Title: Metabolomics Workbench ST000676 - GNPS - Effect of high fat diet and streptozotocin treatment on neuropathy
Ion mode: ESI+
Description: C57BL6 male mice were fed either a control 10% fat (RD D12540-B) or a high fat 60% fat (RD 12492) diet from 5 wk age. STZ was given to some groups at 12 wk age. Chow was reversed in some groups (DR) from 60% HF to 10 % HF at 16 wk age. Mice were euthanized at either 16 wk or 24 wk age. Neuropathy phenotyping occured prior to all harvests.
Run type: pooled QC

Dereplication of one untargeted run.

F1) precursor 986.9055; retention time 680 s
• 328.3711  1
• 601.5174  16 <C39H69O4+>
• 603.5352  2 <C39H71O4+>
• 629.5488  3 <C41H73O4+>
• 657.5680  1
• 659.5978  1 <C43H79O4+>
• 663.6277  1 <C43H83O4+>
• 685.6118  2 <C45H81O4+>
• 687.6235  18
• 689.6376  16
• 713.6437  1
• 715.6553  1
• 968.9636  1
• 969.8738  3
• 969.9072  1
• 986.9102  100 <C63H120NO6+ (precursor)>
What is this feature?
Lipid: TG 60:3 (C63H116O6, [M+NH4]+).

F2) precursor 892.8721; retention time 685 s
• 323.0933  2
• 563.5367  18 <C37H71O3+>
• 565.5548  11 <C37H73O3+>
• 577.5031  5
• 577.5222  6
• 591.5656  13
• 593.5853  58 <C39H77O3+>
• 605.5441  5
• 607.5620  3
• 619.5995  100 <C41H79O3+>
• 621.6104  4
• 633.5911  2
• 647.6254  2
• 827.6519  8
• 832.8575  2
• 857.7034  10
• 875.7258  2
• 875.8339  17
What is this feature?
Ion formula probably C57H114NO5+.

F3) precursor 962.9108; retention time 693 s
• 549.4860  1 <C35H65O4+>
• 577.5194  16 <C37H69O4+>
• 605.5502  7 <C39H73O4+>
• 633.5714  1
• 661.6096  8 <C43H81O4+>
• 663.6257  17 <C43H83O4+>
• 689.6425  19 <C45H85O4+>
• 691.6629  5 <C45H87O4+>
• 703.6625  1 <C46H87O4+>
• 717.6735  1
• 927.7569  1
• 927.7985  1
• 945.8030  1
• 962.9103  100 <C61H120NO6+ (precursor)>
What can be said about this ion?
triacylglycerol; TG 58:1; C61H116O6; [M+NH4]+.

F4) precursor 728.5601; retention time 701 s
• 245.2308  1
• 264.2754  1
• 292.3013  1
• 337.2703  1
• 339.2888  31 <C21H39O3+>
• 390.2772  17
• 462.2999  1 <C23H45NO6P+>
• 548.5187  1
• 548.5583  1
• 587.5384  11 <C39H71O3+>
• 613.5637  1
• 663.3919  1
• 710.5752  2
• 711.4768  1
• 711.5292  2 <C41H76O7P+ loss of NH3>
• 728.5562  100 <C41H79NO7P+ (precursor)>
Which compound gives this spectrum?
[M+H]+ of PE O-36:3, C41H78NO7P.

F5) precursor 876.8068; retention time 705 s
• 533.5323  3 <C36H69O2+>
• 547.5443  4 <C37H71O2+>
• 561.5614  2 <C38H73O2+>
• 575.5008  3 <C37H67O4+>
• 576.5046  2
• 577.5182  34 <C37H69O4+>
• 577.5887  5 <C39H77O2+>
• 578.5218  2
• 579.5302  2
• 589.5920  3 <C40H77O2+>
• 602.5260  1
• 603.5339  21 <C39H71O4+>
• 603.6063  4 <C41H79O2+>
• 605.6221  14 <C41H81O2+>
• 690.6448  2
• 691.6490  10
• 859.8527  1
• 876.8085  100 <C55H106NO6+ (precursor)>
What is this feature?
Ion formula C55H106NO6+; adduct and structure open. Likely class: Glycerolipids.

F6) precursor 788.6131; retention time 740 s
• 184.0730  13 <C5H15NO4P+>
• 339.2931  1
• 398.2951  1
• 603.5316  17 <C39H71O4+>
• 603.5944  1
• 788.6119  100 <C44H87NO8P+ (precursor)>
Annotation?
phosphatidylcholine; PC 36:1; C44H86NO8P; [M+H]+.
